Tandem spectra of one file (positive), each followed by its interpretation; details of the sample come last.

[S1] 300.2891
57.0704 21 C4H9+
69.0701 13 C5H9+
71.0858 23 C5H11+
81.0701 10 C6H9+
83.0856 14 C6H11+
85.1014 14 C6H13+
95.0856 10 C7H11+
97.1012 12 C7H13+
109.1012 10 C8H13+ loss of C10H25NO2
111.1167 7 C8H15+ loss of C10H23NO2
121.1010 14 C9H13+ loss of C9H25NO2
135.1168 13 C10H15+ loss of C8H23NO2
139.1119 7 C9H15O+ loss of C9H23NO
149.1327 11 C11H17+ loss of C7H21NO2
163.1482 8 C12H19+ loss of C6H19NO2
247.2419 14 C18H31+ loss of 2 H2O + NH3
265.2532 9 C18H33O+ loss of H2O + NH3
300.2895 100 C18H38NO2+ (precursor)
Result: The ion is C18H38NO2+. Class: Fatty Acyls. Confidence 1.00. Observed at 5.1 min.

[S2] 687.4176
86.0966 76 C5H12N+
116.0710 5 C5H10NO2+
142.0857 2
168.1388 3
186.1490 25 C10H20NO2+
196.1333 100 C11H18NO2+
214.1440 48 C11H20NO3+
235.9270 2
244.1183 13 C11H18NO5+
469.4217 2
Result: Likely formula C33H55N3O11 ([M+NH4]+, ion C33H59N4O11+). Class: Peptidomimetics. Confidence 0.93. Observed at 6.0 min.
Chance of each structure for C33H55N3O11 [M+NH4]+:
  0.20 CC(C)C1OC(=O)C(C(C)C)N(C)C(=O)C(C(C)C)OC(=O)C(C(C)C(=O)O)N(C)C(=O)C(C(C)C)OC(=O)C(C(C)C)N(C)C1=O (in silico)
  0.03 CC(C)C1OC(=O)C(C(C)C)N(C)C(=O)C(C(C)C)OC(=O)C(C(C)C)N(C)C(=O)C(C(C)C(=O)O)OC(=O)C(C(C)C)N(C)C1=O (in silico)
  0.77 none of these

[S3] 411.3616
81.0701 34 C6H9+
95.0856 91 C7H11+
107.0855 43 C8H11+
109.1013 56 C8H13+
111.0805 25 C7H11O+
119.0856 25 C9H11+
121.1011 50 C9H13+
133.1012 34 C10H13+
135.1167 33 C10H15+
147.1168 37 C11H15+
149.1327 33 C11H17+
161.1330 28 C12H17+
163.1484 46 C12H19+
175.1493 25 C13H19+
177.1637 42 C13H21+
189.1642 56 C14H21+
203.1797 72 C15H23+
411.3642 100 C29H47O+ (precursor)
Result: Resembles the [M+H]+ spectrum of 17(21)-Hopen-6-one (CC(C)C1=C2CCC3(C)C(CCC4C5(C)CCCC(C)(C)C5C(=O)CC43C)C2(C)CC1, m/z 425.3778); the precursor differs by -CH2. That gives C29H46O ([M+H]+). Suggests one CH2 fewer (demethylated form or lower homolog). The formula is firmer than the structure. Observed at 6.1 min.

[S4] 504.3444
58.9249 5
60.0813 7 C3H10N+
86.0965 60 C5H12N+
104.1072 100 C5H14NO+
125.0001 39 C2H6O4P+
181.0265 16 C5H10O5P+
183.0849 6
184.0730 58 C5H15NO4P+
240.0989 11 C8H19NO5P+
476.0848 8
504.3473 59 C26H51NO6P+ (precursor)
Result: Likely formula C26H50NO6P ([M+H]+, ion C26H51NO6P+). Class: Glycerophospholipids. Confidence 0.93. Observed at 6.2 min.

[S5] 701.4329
55.0840 4
86.0966 100 C5H12N+
112.0762 8 C6H10NO+
130.0867 10 C6H12NO2+
168.2083 5
186.1485 45 C10H20NO2+
194.1182 8 C11H16NO2+
196.1331 95 C11H18NO2+
214.1442 77 C11H20NO3+
240.1234 9 C12H18NO4+
258.1332 11 C12H20NO5+
448.9065 7
461.9814 7
604.1743 6
688.8828 6
Result: Likely formula C34H57N3O11 ([M+NH4]+, ion C34H61N4O11+). Class: Peptidomimetics. Confidence 0.93. Observed at 6.2 min.
Chance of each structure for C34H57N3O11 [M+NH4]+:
  0.06 CCC(C(=O)O)C1C(=O)OC(C(C)C)C(=O)N(C)C(C(C)C)C(=O)OC(C(C)C)C(=O)N(C)C(C(C)C)C(=O)OC(C(C)C)C(=O)N1C (in silico)
  0.04 CC(C)C1OC(=O)C(C(C)C)N(C)C(=O)C(C(C)C)OC(=O)C(C(C)CC(=O)O)N(C)C(=O)C(C(C)C)OC(=O)C(C(C)C)N(C)C1=O (in silico)
  0.03 CCC(C(=O)O)C1OC(=O)C(C(C)C)N(C)C(=O)C(C(C)C)OC(=O)C(C(C)C)N(C)C(=O)C(C(C)C)OC(=O)C(C(C)C)N(C)C1=O (in silico)
  0.87 none of these

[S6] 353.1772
81.0701 5 C6H9+
318.2003 5
331.1361 7
333.1512 26
335.1664 44 C20H20FN4+ loss of H2O
353.1775 100 C20H22FN4O+ (precursor)
Result: Best ion formula, uncertain: C20H22FN4O+. Confidence 0.73. Observed at 6.5 min.

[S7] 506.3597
60.0813 7 C3H10N+
71.0733 2
86.0966 58 C5H12N+
104.1071 100 C5H14NO+
125.0000 33 C2H6O4P+
181.0260 19 C5H10O5P+
184.0736 40 C5H15NO4P+
240.0998 15 C8H19NO5P+
418.3081 6 C22H45NO4P+ loss of C4H8O2
506.3602 52 C26H53NO6P+ (precursor)
Result: Likely formula C26H52NO6P ([M+H]+, ion C26H53NO6P+). Class: Glycerophospholipids. Confidence 0.94. Observed at 6.6 min.

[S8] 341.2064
57.0704 18 C4H9+
69.0703 6 C5H9+
71.0860 6 C5H11+
85.1013 6 C6H13+
95.0857 5 C7H11+
128.9278 4
175.0118 5
182.1953 4
192.0215 5
341.2071 100 C17H29N2O5+ (precursor)
Result: The ion is C17H29N2O5+. Confidence 0.97. Observed at 6.8 min.

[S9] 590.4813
57.0701 6
71.0859 7
81.0703 8 C6H9+
83.0854 8
84.0034 5
95.0857 23 C7H11+
97.1011 6
107.9487 6
109.1012 12 C8H13+
120.9414 6
124.0064 85 C2H6NO3S+
146.8356 6
334.2411 100 C17H36NO3S+
348.2559 58 C18H38NO3S+
352.2523 81 C17H38NO4S+
366.2675 44 C18H40NO4S+
367.2694 7
407.4962 6
Result: [M+H]+ of C33H67NO5S; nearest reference C(C)CCCCCCCCCCCCCC(O)C(CS(=O)(=O)O)NC(=O)CCCCCCCCCCCCCC, or a close isomer. The spectrum does not place double bonds or branches. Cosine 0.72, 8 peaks. Observed at 6.9 min.

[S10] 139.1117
55.0548 31 C4H7+ loss of C5H8O
56.9653 8
67.0547 19 C5H7+ loss of C4H8O
69.0703 66 C5H9+ loss of C4H6O
72.9375 16
74.0967 57
79.0545 15 C6H7+ loss of C3H8O
81.0701 43 C6H9+ loss of C3H6O
83.0493 39 C5H7O+ loss of C4H8
83.0858 12 C6H11+ loss of C3H4O
90.9478 8
93.0700 50 C7H9+ loss of C2H6O
95.0856 48 C7H11+ loss of C2H4O
97.0649 34 C6H9O+ loss of C3H6
97.1013 14 C7H13+ loss of C2H2O
116.9720 43
121.1013 35 C9H13+ loss of H2O
139.1118 100 C9H15O+ (precursor)
Result: The ion is C9H15O+. Confidence 1.00. Observed at 7.0 min.
Chance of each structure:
  0.06 Trans,cis-2,6-Nonadienal, CCC=CCCC=CC=O as [M+H]+
  0.05 4-Hydroxynonenal, CCCCCC(O)C=CC=O as [M+H-H2O]+
  0.03 2-prop-2-enylcyclohexan-1-one, C=CCC1CCCCC1=O as [M+H]+
  0.86 none of these

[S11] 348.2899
62.0605 100 C2H8NO+
67.0546 6 C5H7+
81.0700 16 C6H9+
93.0699 10 C7H9+
95.0854 14 C7H11+
107.0855 11 C8H11+
109.1012 6 C8H13+
119.0858 6 C9H11+
121.1011 18 C9H13+
131.0854 11 C10H11+
133.1013 11 C10H13+
147.1171 11 C11H15+
179.1432 14 C12H19O+ loss of C10H19NO
203.1794 16 C15H23+ loss of C7H15NO2
245.2267 11 C18H29+ loss of C4H9NO2
269.2264 11 C20H29+ loss of C2H9NO2
287.2378 28 C20H31O+ loss of C2H7NO
348.2908 39 C22H38NO2+ (precursor)
Result: N-acylethanolamine; NAE 20:4; C22H37NO2; [M+H]+. Observed at 7.0 min.

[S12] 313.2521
62.0605 17
81.0701 20 C6H9+
95.0857 31 C7H11+
107.0856 26 C8H11+
109.1014 23 C8H13+
121.1013 8 C9H13+ loss of C13H20O
133.1014 8 C10H13+ loss of C12H20O
147.1169 23 C11H15+ loss of C11H18O
149.1326 14 C11H17+ loss of C11H16O
157.1017 9 C12H13+ loss of C10H20O
159.1169 31 C12H15+ loss of C10H18O
161.1326 24 C12H17+ loss of C10H16O
175.1492 8 C13H19+ loss of C9H14O
199.1485 17 C15H19+ loss of C7H14O
201.1639 15 C15H21+ loss of C7H12O
255.2108 19 C19H27+ loss of C3H6O
295.2414 33 C22H31+ loss of H2O
313.2513 100 C22H33O+ (precursor)
Result: The ion is C22H33O+. Confidence 0.98. Observed at 7.1 min.
Chance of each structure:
  0.11 CC(C=O)C1CCC2C3=CC=C4CCCCC4(C)C3CCC21C as [M+H]+
  0.08 CC(C=O)C1CCC2C3CC=C4CC(O)CCC4(C)C3CCC12C as [M+H-H2O]+
  0.04 CC(=O)C1CCC2C3=CC=C4CC(C)CCC4(C)C3CCC12C as [M+H]+
  0.04 CC(=O)C1C(C)CC2C3CCC4CC=CCC4(C)C3=CCC21C as [M+H]+
  0.73 none of these

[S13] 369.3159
81.0700 27 C6H9+
93.0699 32 C7H9+
95.0856 51 C7H11+
105.0702 14 C8H9+
107.0856 96 C8H11+
109.1016 13 C8H13+
119.0855 28 C9H11+
121.1012 79 C9H13+
135.1167 16 C10H15+
147.1171 53 C11H15+
149.1329 94 C11H17+
159.1176 16 C12H15+
161.1325 76 C12H17+
163.1484 13 C12H19+
175.1489 10 C13H19+ loss of C13H22O
201.1626 13
219.1749 10 C15H23O+ loss of C11H18
369.3159 100 C26H41O+ (precursor)
Result: The ion is C26H41O+. Confidence 0.99. Observed at 7.1 min.

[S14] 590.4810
57.0703 5
69.0701 5
81.0700 17 C6H9+
83.0856 6
85.1015 6
95.0857 26 C7H11+
105.9954 5
109.1014 17 C8H13+
124.0064 70 C2H6NO3S+
224.8418 5
252.2684 8 C17H34N+
266.2840 6
334.2408 100 C17H36NO3S+
348.2562 65 C18H38NO3S+
352.2515 69 C17H38NO4S+
356.9554 4
366.2675 61 C18H40NO4S+
572.4741 6 C33H66NO4S+ loss of H2O
Result: [M+H]+ of C33H67NO5S; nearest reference CCCCCCCCCCCCCCCC(O)C(CS(=O)(=O)O)NC(=O)CCCCCCCCCCCCCC, or a close isomer. The spectrum does not place double bonds or branches. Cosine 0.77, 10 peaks. Observed at 7.4 min.

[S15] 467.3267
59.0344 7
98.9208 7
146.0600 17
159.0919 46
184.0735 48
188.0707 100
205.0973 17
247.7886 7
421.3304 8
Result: No confident match or formula. Observed at 7.6 min.

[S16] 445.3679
57.0702 7 C4H9+
57.0741 5
63.9756 6
69.0704 10 C5H9+
83.0858 11 C6H11+
95.0755 7
137.0593 10 C8H9O2+
149.0957 8 C10H13O+
165.0910 100 C10H13O2+
193.8587 7
Result: The ion is C29H49O3+. Class: Prenol lipids. Confidence 1.00. Observed at 8.2 min.

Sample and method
Sample origin: Mus musculus
Acquired on: Q Exactive
Study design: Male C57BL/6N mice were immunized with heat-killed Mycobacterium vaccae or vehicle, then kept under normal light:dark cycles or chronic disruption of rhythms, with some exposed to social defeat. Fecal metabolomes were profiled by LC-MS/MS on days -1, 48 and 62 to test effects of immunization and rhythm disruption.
Sample: strain: C57BL/6N; treatment: heat-killed Mycobacterium vaccae immunization (vs vehicle); latitude and longitude as deposited: 40.10 N, 107.25 W; material: feces; time: day -1; social defeat: SHC; method: C18 reverse phase, positive mode, Q Exactive; setting: normal light:dark cycle
Title: ONR Primary - Stool
Tags: GNPS, stool, sleep, metabolomics
